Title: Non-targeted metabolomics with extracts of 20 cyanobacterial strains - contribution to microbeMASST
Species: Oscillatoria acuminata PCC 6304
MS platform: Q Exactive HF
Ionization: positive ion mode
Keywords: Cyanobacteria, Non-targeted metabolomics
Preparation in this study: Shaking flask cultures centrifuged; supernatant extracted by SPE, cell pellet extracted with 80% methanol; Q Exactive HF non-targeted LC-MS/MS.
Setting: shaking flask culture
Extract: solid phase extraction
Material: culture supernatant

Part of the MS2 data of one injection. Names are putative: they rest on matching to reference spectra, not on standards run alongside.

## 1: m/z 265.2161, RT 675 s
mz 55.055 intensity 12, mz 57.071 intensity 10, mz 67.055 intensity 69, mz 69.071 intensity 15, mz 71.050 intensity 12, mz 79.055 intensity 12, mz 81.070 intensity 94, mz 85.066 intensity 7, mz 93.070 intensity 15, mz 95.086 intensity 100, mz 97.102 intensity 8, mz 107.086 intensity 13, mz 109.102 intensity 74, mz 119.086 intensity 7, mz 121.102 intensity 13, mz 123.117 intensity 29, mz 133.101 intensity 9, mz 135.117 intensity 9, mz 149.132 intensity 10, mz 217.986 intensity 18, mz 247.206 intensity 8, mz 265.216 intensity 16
Composition C17H29O2+; not identified further. Likely class: Fatty Acyls.
Peak assignments: 55.055 C4H7+; 57.071 C4H9+; 67.055 C5H7+; 69.071 C5H9+; 71.050 C4H7O+; 79.055 C6H7+; 81.070 C6H9+; 85.066 C5H9O+; 93.070 C7H9+; 95.086 C7H11+; 97.102 C7H13+; 107.086 C8H11+; 109.102 C8H13+; 119.086 C9H11+; 121.102 C9H13+; 123.117 C9H15+; 133.101 C10H13+; 135.117 C10H15+; 149.132 C11H17+; 247.206 C17H27O+ (H2O lost); 265.216 C17H29O2+ precursor

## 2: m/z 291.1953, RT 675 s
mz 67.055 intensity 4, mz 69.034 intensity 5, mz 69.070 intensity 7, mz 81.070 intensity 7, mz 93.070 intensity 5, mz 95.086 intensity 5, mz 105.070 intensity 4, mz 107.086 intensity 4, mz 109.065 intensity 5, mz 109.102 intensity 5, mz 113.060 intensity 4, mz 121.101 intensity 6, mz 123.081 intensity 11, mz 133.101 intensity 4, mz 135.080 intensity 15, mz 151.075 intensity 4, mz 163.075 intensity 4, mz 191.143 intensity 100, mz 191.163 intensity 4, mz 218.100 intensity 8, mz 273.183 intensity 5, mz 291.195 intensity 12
Composition C18H27O3+; not identified further.
Peak assignments: 69.034 C4H5O+; 69.070 C5H9+; 81.070 C6H9+; 93.070 C7H9+; 95.086 C7H11+; 107.086 C8H11+; 109.065 C7H9O+; 109.102 C8H13+; 113.060 C6H9O2+; 121.101 C9H13+; 123.081 C8H11O+; 135.080 C9H11O+; 191.143 C13H19O+; 291.195 C18H27O3+ precursor

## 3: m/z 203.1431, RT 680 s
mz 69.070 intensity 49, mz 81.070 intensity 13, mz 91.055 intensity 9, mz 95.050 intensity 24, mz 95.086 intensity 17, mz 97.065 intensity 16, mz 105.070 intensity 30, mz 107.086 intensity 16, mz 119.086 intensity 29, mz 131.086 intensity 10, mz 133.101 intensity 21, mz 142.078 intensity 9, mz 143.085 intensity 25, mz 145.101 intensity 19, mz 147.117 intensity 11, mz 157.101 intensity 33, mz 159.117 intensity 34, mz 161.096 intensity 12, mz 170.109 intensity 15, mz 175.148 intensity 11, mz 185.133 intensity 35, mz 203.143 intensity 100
Composition C14H19O+; not identified further.
Peak assignments: 69.070 C5H9+; 81.070 C6H9+; 91.055 C7H7+; 95.050 C6H7O+; 95.086 C7H11+; 97.065 C6H9O+; 105.070 C8H9+ (C6H10O lost); 107.086 C8H11+ (C6H8O lost); 119.086 C9H11+ (C5H8O lost); 131.086 C10H11+ (C4H8O lost); 133.101 C10H13+ (C4H6O lost); 142.078 C11H10+•; 143.085 C11H11+ (C3H8O lost); 145.101 C11H13+ (C3H6O lost); 147.117 C11H15+ (C3H4O lost); 157.101 C12H13+ (C2H6O lost); 159.117 C12H15+ (C2H4O lost); 161.096 C11H13O+ (C3H6 lost); 170.109 C13H14+•; 175.148 C13H19+ (CO lost); 185.133 C14H17+ (H2O lost); 203.143 C14H19O+ precursor

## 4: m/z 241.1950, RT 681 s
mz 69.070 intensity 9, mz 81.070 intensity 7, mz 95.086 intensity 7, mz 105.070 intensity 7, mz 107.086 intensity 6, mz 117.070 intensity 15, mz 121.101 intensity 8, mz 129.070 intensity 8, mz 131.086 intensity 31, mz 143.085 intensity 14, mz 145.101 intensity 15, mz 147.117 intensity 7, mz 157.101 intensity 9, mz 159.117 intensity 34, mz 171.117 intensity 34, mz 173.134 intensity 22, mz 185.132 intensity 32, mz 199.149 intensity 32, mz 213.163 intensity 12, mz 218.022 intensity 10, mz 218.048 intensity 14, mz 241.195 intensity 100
Composition C18H25+; not identified further.
Peak assignments: 69.070 C5H9+; 81.070 C6H9+; 95.086 C7H11+; 105.070 C8H9+; 107.086 C8H11+; 117.070 C9H9+; 121.101 C9H13+; 129.070 C10H9+; 131.086 C10H11+; 143.085 C11H11+ (C7H14 lost); 145.101 C11H13+ (C7H12 lost); 147.117 C11H15+ (C7H10 lost); 157.101 C12H13+ (C6H12 lost); 159.117 C12H15+ (C6H10 lost); 171.117 C13H15+ (C5H10 lost); 173.134 C13H17+ (C5H8 lost); 185.132 C14H17+ (C4H8 lost); 199.149 C15H19+ (C3H6 lost); 213.163 C16H21+ (C2H4 lost); 241.195 C18H25+ precursor

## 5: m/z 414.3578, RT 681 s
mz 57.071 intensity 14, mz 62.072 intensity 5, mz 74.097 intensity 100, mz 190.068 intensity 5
Composition C24H48NO4+; not identified further.
Peak assignments: 57.071 C4H9+; 74.097 C4H12N+

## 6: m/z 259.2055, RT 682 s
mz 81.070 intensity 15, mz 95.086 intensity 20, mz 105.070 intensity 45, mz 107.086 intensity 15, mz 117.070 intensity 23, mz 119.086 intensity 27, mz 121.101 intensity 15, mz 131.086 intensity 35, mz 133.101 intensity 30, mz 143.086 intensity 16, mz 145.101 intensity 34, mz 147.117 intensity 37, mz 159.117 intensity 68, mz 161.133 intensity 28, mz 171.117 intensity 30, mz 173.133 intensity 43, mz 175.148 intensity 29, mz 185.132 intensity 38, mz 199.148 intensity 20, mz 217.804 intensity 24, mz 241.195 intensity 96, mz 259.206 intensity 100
Composition C18H27O+; not identified further. Likely class: Fatty Acyls.
Peak assignments: 81.070 C6H9+; 95.086 C7H11+; 105.070 C8H9+; 107.086 C8H11+; 117.070 C9H9+; 119.086 C9H11+; 121.101 C9H13+; 131.086 C10H11+; 133.101 C10H13+; 143.086 C11H11+; 145.101 C11H13+; 147.117 C11H15+; 159.117 C12H15+; 161.133 C12H17+ (C6H10O lost); 171.117 C13H15+ (C5H12O lost); 173.133 C13H17+ (C5H10O lost); 175.148 C13H19+ (C5H8O lost); 185.132 C14H17+ (C4H10O lost); 199.148 C15H19+ (C3H8O lost); 241.195 C18H25+ (H2O lost); 259.206 C18H27O+ precursor

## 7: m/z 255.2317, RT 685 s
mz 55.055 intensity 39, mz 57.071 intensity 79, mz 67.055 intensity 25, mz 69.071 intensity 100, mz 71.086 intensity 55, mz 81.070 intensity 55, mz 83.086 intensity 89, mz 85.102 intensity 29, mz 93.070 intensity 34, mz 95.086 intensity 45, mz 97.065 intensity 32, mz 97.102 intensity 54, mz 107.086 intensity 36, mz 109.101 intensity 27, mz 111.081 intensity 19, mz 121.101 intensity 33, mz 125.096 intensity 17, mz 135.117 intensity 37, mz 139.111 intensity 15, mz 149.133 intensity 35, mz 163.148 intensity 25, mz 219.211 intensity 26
Composition C16H31O2+; not identified further. Likely class: Fatty Acyls.
Peak assignments: 55.055 C4H7+; 57.071 C4H9+; 67.055 C5H7+; 69.071 C5H9+; 71.086 C5H11+; 81.070 C6H9+; 83.086 C6H11+; 85.102 C6H13+; 93.070 C7H9+; 95.086 C7H11+; 97.065 C6H9O+; 97.102 C7H13+; 107.086 C8H11+; 109.101 C8H13+; 111.081 C7H11O+; 121.101 C9H13+; 125.096 C8H13O+; 135.117 C10H15+; 139.111 C9H15O+; 219.211 C16H27+ (2 H2O lost)

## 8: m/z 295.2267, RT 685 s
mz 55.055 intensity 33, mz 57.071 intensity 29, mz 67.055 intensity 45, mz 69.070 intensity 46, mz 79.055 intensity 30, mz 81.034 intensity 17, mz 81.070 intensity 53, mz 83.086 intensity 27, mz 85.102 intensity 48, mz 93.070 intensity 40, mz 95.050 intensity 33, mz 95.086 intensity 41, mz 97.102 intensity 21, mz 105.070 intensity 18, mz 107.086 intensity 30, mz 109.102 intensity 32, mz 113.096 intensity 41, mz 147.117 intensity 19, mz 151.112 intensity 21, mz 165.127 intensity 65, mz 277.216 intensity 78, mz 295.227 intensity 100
Composition C18H31O3+; not identified further.
Peak assignments: 55.055 C4H7+; 57.071 C4H9+; 67.055 C5H7+; 69.070 C5H9+; 79.055 C6H7+; 81.034 C5H5O+; 81.070 C6H9+; 83.086 C6H11+; 85.102 C6H13+; 93.070 C7H9+; 95.050 C6H7O+; 95.086 C7H11+; 97.102 C7H13+; 105.070 C8H9+; 107.086 C8H11+; 109.102 C8H13+; 113.096 C7H13O+; 147.117 C11H15+; 151.112 C10H15O+; 165.127 C11H17O+; 277.216 C18H29O2+ (H2O lost); 295.227 C18H31O3+ precursor

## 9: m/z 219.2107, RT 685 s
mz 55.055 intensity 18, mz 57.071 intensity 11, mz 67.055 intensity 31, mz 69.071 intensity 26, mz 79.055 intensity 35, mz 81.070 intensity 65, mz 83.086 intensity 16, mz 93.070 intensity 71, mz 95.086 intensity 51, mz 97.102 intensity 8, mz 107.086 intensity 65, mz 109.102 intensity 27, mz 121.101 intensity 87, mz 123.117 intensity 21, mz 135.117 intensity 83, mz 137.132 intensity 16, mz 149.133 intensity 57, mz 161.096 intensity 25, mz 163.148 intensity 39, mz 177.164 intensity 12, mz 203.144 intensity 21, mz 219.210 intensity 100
Composition C16H27+; not identified further.
Peak assignments: 55.055 C4H7+; 57.071 C4H9+; 67.055 C5H7+; 69.071 C5H9+; 79.055 C6H7+; 81.070 C6H9+; 83.086 C6H11+; 93.070 C7H9+; 95.086 C7H11+; 97.102 C7H13+; 107.086 C8H11+; 109.102 C8H13+; 121.101 C9H13+ (C7H14 lost); 123.117 C9H15+ (C7H12 lost); 135.117 C10H15+ (C6H12 lost); 137.132 C10H17+ (C6H10 lost); 149.133 C11H17+ (C5H10 lost); 163.148 C12H19+ (C4H8 lost); 177.164 C13H21+ (C3H6 lost); 219.210 C16H27+ precursor

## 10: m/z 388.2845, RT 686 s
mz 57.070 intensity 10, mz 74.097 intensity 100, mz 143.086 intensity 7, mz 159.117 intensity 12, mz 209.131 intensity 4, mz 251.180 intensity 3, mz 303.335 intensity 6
Likely formula C24H37NO3 ([M+H]+, ion C24H38NO3+).
Ranked candidates for C24H37NO3 [M+H]+: CC(C)(C)NC(=O)C1CCC2C3CCC4=C(O)C(=O)CCC4(C)C3CCC12C 0.21; other 0.79
Peak assignments: 57.070 C4H9+; 74.097 C4H12N+; 143.086 C11H11+; 159.117 C12H15+

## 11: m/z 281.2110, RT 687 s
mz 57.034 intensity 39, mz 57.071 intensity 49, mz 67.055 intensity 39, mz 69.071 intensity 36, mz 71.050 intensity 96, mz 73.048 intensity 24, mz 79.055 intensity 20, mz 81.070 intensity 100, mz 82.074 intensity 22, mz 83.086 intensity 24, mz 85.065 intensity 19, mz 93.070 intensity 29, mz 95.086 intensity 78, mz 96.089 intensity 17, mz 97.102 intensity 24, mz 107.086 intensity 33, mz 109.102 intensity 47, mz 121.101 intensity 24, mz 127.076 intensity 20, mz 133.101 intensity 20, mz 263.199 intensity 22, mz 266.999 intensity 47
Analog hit: FA 18:2;O | [M+H-H2O]+ | delta +1.9793 | +O -CH2. (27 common, 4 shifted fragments) Ion formula C17H29O3+. Treat the relationship as a lead only.
Peak assignments: 57.034 C3H5O+; 57.071 C4H9+; 67.055 C5H7+; 69.071 C5H9+; 71.050 C4H7O+; 79.055 C6H7+; 81.070 C6H9+; 83.086 C6H11+; 85.065 C5H9O+; 93.070 C7H9+; 95.086 C7H11+; 97.102 C7H13+; 107.086 C8H11+; 109.102 C8H13+; 121.101 C9H13+; 133.101 C10H13+

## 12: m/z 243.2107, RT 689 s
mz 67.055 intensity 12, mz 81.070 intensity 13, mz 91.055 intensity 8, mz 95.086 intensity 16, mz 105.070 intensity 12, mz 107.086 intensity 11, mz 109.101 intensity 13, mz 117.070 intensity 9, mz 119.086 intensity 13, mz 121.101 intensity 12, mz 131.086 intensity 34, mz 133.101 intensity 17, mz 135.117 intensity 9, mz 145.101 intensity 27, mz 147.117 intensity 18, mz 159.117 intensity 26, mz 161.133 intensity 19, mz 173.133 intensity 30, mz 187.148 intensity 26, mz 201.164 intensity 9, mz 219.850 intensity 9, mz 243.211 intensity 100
Composition C18H27+; not identified further.
Ranked candidates for C18H28O [M+H-H2O]+: CCC=CCC=CCC=CC=CC(O)CC=CCC (in silico) 0.04; CCC=CCC=CC=CC(O)CC=CCC=CCC (in silico) 0.03; CCC=CCC=CCC=CCC=CC=CC(O)CC (in silico) 0.03; other 0.90
Peak assignments: 67.055 C5H7+; 81.070 C6H9+; 91.055 C7H7+; 95.086 C7H11+; 105.070 C8H9+; 107.086 C8H11+; 109.101 C8H13+; 117.070 C9H9+; 119.086 C9H11+; 121.101 C9H13+; 131.086 C10H11+; 133.101 C10H13+; 135.117 C10H15+; 145.101 C11H13+ (C7H14 lost); 147.117 C11H15+ (C7H12 lost); 159.117 C12H15+ (C6H12 lost); 161.133 C12H17+ (C6H10 lost); 173.133 C13H17+ (C5H10 lost); 187.148 C14H19+ (C4H8 lost); 201.164 C15H21+ (C3H6 lost); 243.211 C18H27+ precursor

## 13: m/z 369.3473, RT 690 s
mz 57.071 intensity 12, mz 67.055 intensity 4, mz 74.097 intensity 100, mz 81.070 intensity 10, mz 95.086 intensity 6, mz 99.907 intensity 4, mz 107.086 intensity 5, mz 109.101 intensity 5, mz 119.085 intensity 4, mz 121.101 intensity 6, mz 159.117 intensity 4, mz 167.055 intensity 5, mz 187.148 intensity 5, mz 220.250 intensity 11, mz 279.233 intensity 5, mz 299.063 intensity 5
Composition C22H45N2O2+; not identified further.
Peak assignments: 57.071 C4H9+; 67.055 C5H7+; 74.097 C4H12N+; 81.070 C6H9+; 95.086 C7H11+; 107.086 C8H11+; 109.101 C8H13+; 119.085 C9H11+; 121.101 C9H13+

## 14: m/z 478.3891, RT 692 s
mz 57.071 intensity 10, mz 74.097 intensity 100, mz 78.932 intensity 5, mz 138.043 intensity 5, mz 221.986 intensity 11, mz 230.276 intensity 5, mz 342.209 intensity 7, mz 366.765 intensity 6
Composition C29H52NO4+; not identified further.
Peak assignments: 57.071 C4H9+; 74.097 C4H12N+

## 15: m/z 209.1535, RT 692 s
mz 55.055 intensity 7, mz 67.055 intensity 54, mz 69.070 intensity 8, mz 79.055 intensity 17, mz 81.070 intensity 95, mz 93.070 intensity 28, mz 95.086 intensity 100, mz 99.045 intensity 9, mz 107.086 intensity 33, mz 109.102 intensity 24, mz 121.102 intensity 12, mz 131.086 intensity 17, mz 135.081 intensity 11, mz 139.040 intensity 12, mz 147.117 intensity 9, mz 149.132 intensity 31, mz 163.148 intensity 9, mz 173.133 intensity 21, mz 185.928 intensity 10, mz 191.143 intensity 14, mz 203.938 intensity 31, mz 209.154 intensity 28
Composition C13H21O2+; not identified further.
Peak assignments: 55.055 C4H7+; 67.055 C5H7+; 69.070 C5H9+; 79.055 C6H7+; 81.070 C6H9+; 93.070 C7H9+; 95.086 C7H11+; 99.045 C5H7O2+; 107.086 C8H11+; 109.102 C8H13+; 121.102 C9H13+ (C4H8O2 lost); 131.086 C10H11+ (C3H10O2 lost); 135.081 C9H11O+ (C4H10O lost); 147.117 C11H15+ (C2H6O2 lost); 149.132 C11H17+ (C2H4O2 lost); 163.148 C12H19+ (CH2O2 lost); 173.133 C13H17+ (2 H2O lost); 191.143 C13H19O+ (H2O lost); 209.154 C13H21O2+ precursor

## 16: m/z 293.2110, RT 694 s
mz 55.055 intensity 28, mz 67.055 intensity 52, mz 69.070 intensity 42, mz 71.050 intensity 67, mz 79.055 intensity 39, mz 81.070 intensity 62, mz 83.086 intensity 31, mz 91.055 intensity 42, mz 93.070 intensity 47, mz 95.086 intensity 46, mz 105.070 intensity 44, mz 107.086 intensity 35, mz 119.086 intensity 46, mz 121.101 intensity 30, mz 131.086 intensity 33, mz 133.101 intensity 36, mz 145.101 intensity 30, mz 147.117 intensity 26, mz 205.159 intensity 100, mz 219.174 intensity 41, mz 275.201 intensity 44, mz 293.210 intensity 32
Composition C18H29O3+; not identified further.
Peak assignments: 55.055 C4H7+; 67.055 C5H7+; 69.070 C5H9+; 71.050 C4H7O+; 79.055 C6H7+; 81.070 C6H9+; 83.086 C6H11+; 91.055 C7H7+; 93.070 C7H9+; 95.086 C7H11+; 105.070 C8H9+; 107.086 C8H11+; 119.086 C9H11+; 121.101 C9H13+; 131.086 C10H11+; 133.101 C10H13+; 145.101 C11H13+; 147.117 C11H15+; 205.159 C14H21O+ (C4H8O2 lost); 219.174 C15H23O+ (C3H6O2 lost); 275.201 C18H27O2+ (H2O lost); 293.210 C18H29O3+ precursor

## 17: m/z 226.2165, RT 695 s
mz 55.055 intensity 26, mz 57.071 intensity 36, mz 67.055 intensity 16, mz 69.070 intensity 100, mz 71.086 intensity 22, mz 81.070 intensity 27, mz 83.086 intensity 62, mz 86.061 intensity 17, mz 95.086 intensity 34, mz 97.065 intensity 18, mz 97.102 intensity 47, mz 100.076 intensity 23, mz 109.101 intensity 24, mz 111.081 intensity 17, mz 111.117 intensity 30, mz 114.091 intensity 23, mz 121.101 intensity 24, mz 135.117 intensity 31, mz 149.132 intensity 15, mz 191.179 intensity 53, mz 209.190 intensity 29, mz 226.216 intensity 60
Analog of FA 18:1 amide; mass difference -56.0626, -C4H8. (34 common, 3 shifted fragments) Likely C14H27NO, observed as [M+H]+. Likely change: C4H8 fewer (shorter chain).
Peak assignments: 55.055 C4H7+; 57.071 C4H9+; 67.055 C5H7+; 69.070 C5H9+; 71.086 C5H11+; 81.070 C6H9+; 83.086 C6H11+; 86.061 C4H8NO+; 95.086 C7H11+; 97.065 C6H9O+; 97.102 C7H13+; 100.076 C5H10NO+; 109.101 C8H13+; 111.081 C7H11O+; 111.117 C8H15+; 114.091 C6H12NO+; 121.101 C9H13+; 149.132 C11H17+ (C3H11NO lost); 191.179 C14H23+ (H2O + NH3 lost); 209.190 C14H25O+ (NH3 lost); 226.216 C14H28NO+ precursor

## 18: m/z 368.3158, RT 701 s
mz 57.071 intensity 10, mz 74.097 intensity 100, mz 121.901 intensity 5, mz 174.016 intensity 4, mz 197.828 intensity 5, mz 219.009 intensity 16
Composition C22H42NO3+; not identified further.
Peak assignments: 57.071 C4H9+; 74.097 C4H12N+

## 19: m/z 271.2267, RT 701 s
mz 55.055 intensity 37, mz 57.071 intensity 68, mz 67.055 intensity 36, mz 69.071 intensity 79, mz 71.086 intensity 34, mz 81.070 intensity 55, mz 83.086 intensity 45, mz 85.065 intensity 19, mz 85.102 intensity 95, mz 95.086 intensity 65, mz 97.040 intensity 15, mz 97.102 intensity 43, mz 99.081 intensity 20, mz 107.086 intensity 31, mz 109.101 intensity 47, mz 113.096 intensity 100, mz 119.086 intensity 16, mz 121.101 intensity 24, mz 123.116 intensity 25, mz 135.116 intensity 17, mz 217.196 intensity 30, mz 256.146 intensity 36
Composition C16H31O3+; not identified further.
Peak assignments: 55.055 C4H7+; 57.071 C4H9+; 67.055 C5H7+; 69.071 C5H9+; 71.086 C5H11+; 81.070 C6H9+; 83.086 C6H11+; 85.065 C5H9O+; 85.102 C6H13+; 95.086 C7H11+; 97.102 C7H13+; 99.081 C6H11O+; 107.086 C8H11+; 109.101 C8H13+; 113.096 C7H13O+; 119.086 C9H11+; 121.101 C9H13+; 123.116 C9H15+; 217.196 C16H25+ (3 H2O lost)

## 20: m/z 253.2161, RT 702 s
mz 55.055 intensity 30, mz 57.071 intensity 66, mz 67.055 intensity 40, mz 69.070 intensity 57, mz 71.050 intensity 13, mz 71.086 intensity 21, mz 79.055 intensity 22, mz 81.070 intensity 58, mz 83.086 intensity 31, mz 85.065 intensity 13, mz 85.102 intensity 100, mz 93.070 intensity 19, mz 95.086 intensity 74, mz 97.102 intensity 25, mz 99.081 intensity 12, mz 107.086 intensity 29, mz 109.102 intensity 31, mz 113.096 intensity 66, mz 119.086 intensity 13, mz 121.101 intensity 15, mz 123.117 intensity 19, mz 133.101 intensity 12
Composition C16H29O2+; not identified further. Likely class: Fatty Acyls.
Peak assignments: 55.055 C4H7+; 57.071 C4H9+; 67.055 C5H7+; 69.070 C5H9+; 71.050 C4H7O+; 71.086 C5H11+; 79.055 C6H7+; 81.070 C6H9+; 83.086 C6H11+; 85.065 C5H9O+; 85.102 C6H13+; 93.070 C7H9+; 95.086 C7H11+; 97.102 C7H13+; 99.081 C6H11O+; 107.086 C8H11+; 109.102 C8H13+; 113.096 C7H13O+; 119.086 C9H11+; 121.101 C9H13+; 123.117 C9H15+; 133.101 C10H13+

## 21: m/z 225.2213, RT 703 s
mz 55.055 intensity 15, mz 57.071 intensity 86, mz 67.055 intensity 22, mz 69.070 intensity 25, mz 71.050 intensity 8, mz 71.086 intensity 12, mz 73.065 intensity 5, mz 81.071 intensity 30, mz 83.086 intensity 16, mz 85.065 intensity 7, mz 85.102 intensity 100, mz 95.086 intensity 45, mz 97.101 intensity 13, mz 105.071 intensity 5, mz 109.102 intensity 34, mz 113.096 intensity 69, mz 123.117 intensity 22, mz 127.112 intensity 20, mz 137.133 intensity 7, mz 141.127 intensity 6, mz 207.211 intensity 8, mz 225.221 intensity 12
Composition C15H29O+; not identified further.
Peak assignments: 55.055 C4H7+; 57.071 C4H9+; 67.055 C5H7+; 69.070 C5H9+; 71.050 C4H7O+; 71.086 C5H11+; 73.065 C4H9O+; 81.071 C6H9+; 83.086 C6H11+; 85.065 C5H9O+; 85.102 C6H13+; 95.086 C7H11+; 97.101 C7H13+; 109.102 C8H13+; 113.096 C7H13O+; 123.117 C9H15+; 127.112 C8H15O+ (C7H14 lost); 137.133 C10H17+ (C5H12O lost); 141.127 C9H17O+ (C6H12 lost); 207.211 C15H27+ (H2O lost); 225.221 C15H29O+ precursor

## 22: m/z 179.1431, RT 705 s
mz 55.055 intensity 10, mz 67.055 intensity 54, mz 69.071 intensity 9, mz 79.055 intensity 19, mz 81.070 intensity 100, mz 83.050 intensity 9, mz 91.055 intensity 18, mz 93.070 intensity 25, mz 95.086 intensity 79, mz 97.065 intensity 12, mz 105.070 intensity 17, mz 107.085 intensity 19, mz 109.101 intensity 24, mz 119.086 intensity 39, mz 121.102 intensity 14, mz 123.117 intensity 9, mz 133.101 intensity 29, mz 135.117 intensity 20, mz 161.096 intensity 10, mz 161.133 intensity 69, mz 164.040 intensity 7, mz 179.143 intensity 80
Composition C12H19O+; not identified further.
Peak assignments: 55.055 C4H7+; 67.055 C5H7+; 69.071 C5H9+; 79.055 C6H7+; 81.070 C6H9+ (C6H10O lost); 83.050 C5H7O+ (C7H12 lost); 91.055 C7H7+ (C5H12O lost); 93.070 C7H9+ (C5H10O lost); 95.086 C7H11+ (C5H8O lost); 97.065 C6H9O+ (C6H10 lost); 105.070 C8H9+ (C4H10O lost); 107.085 C8H11+ (C4H8O lost); 109.101 C8H13+ (C4H6O lost); 119.086 C9H11+ (C3H8O lost); 121.102 C9H13+ (C3H6O lost); 123.117 C9H15+ (C3H4O lost); 133.101 C10H13+ (C2H6O lost); 135.117 C10H15+ (C2H4O lost); 161.133 C12H17+ (H2O lost); 179.143 C12H19O+ precursor

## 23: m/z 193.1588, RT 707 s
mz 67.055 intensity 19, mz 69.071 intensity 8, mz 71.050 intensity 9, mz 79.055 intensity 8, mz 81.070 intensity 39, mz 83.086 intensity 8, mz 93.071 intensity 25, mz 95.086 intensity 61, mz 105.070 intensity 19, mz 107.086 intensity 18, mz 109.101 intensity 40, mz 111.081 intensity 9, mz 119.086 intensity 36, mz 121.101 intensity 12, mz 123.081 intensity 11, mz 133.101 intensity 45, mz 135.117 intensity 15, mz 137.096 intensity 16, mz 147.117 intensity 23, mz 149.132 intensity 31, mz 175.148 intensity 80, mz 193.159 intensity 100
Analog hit: 12-Hydroxy lauric acid | O=C(O)CCCCCCCCCCCO | [M+H-2H2O]+ | delta +12.0000 | +C. (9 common, 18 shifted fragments) That gives C13H21O+.
Peak assignments: 67.055 C5H7+; 69.071 C5H9+; 71.050 C4H7O+; 79.055 C6H7+; 81.070 C6H9+; 83.086 C6H11+; 93.071 C7H9+; 95.086 C7H11+ (C6H10O lost); 105.070 C8H9+ (C5H12O lost); 107.086 C8H11+ (C5H10O lost); 109.101 C8H13+ (C5H8O lost); 111.081 C7H11O+ (C6H10 lost); 119.086 C9H11+ (C4H10O lost); 121.101 C9H13+ (C4H8O lost); 123.081 C8H11O+ (C5H10 lost); 133.101 C10H13+ (C3H8O lost); 135.117 C10H15+ (C3H6O lost); 137.096 C9H13O+ (C4H8 lost); 147.117 C11H15+ (C2H6O lost); 149.132 C11H17+ (C2H4O lost); 175.148 C13H19+ (H2O lost); 193.159 C13H21O+ precursor

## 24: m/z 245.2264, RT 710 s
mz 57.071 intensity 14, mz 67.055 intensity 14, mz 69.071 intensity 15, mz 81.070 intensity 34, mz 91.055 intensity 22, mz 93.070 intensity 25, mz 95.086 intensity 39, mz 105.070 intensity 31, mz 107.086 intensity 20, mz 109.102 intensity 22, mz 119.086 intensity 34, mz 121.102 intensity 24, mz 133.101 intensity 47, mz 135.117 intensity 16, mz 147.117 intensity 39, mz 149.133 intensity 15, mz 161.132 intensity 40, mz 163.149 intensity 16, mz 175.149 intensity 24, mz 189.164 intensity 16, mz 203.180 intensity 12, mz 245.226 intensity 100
Composition C18H29+; not identified further.
Ranked candidates for C18H30O [M+H-H2O]+: octadeca-7,9,12,15-tetraen-6-ol, CCC=CCC=CCC=CC=CC(O)CCCCC 0.38; octadeca-3,6,10,12-tetraen-9-ol, CCC=CCC=CCC(O)C=CC=CCCCCC 0.06; octadeca-4,6,9,12-tetraen-3-ol, CCCCCC=CCC=CCC=CC=CC(O)CC 0.04; other 0.52
Peak assignments: 57.071 C4H9+; 67.055 C5H7+; 69.071 C5H9+; 81.070 C6H9+; 91.055 C7H7+; 93.070 C7H9+; 95.086 C7H11+; 105.070 C8H9+; 107.086 C8H11+; 109.102 C8H13+; 119.086 C9H11+; 121.102 C9H13+; 133.101 C10H13+; 135.117 C10H15+; 147.117 C11H15+ (C7H14 lost); 149.133 C11H17+ (C7H12 lost); 161.132 C12H17+ (C6H12 lost); 163.149 C12H19+ (C6H10 lost); 175.149 C13H19+ (C5H10 lost); 189.164 C14H21+ (C4H8 lost); 203.180 C15H23+ (C3H6 lost); 245.226 C18H29+ precursor

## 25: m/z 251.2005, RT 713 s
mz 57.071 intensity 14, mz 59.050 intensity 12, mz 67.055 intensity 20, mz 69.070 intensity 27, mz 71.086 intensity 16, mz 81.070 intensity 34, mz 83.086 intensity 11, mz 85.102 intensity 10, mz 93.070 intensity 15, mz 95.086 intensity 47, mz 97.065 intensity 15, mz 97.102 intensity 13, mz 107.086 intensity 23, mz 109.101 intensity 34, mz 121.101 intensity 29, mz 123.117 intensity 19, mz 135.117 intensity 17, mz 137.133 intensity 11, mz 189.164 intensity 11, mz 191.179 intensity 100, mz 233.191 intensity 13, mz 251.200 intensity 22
[M+H]+ of Sclareolide (C16H26O2); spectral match. CC1(C)CCCC2(C)C1CCC1(C)OC(=O)CC12. Class: Organoheterocyclic compounds / Naphthofurans.
Peak assignments: 57.071 C4H9+; 59.050 C3H7O+; 67.055 C5H7+; 69.070 C5H9+; 81.070 C6H9+; 83.086 C6H11+; 93.070 C7H9+; 95.086 C7H11+; 97.065 C6H9O+; 97.102 C7H13+; 107.086 C8H11+; 109.101 C8H13+; 121.101 C9H13+; 123.117 C9H15+; 135.117 C10H15+; 137.133 C10H17+; 189.164 C14H21+ (C2H6O2 lost); 191.179 C14H23+ (C2H4O2 lost); 233.191 C16H25O+ (H2O lost); 251.200 C16H27O2+ precursor
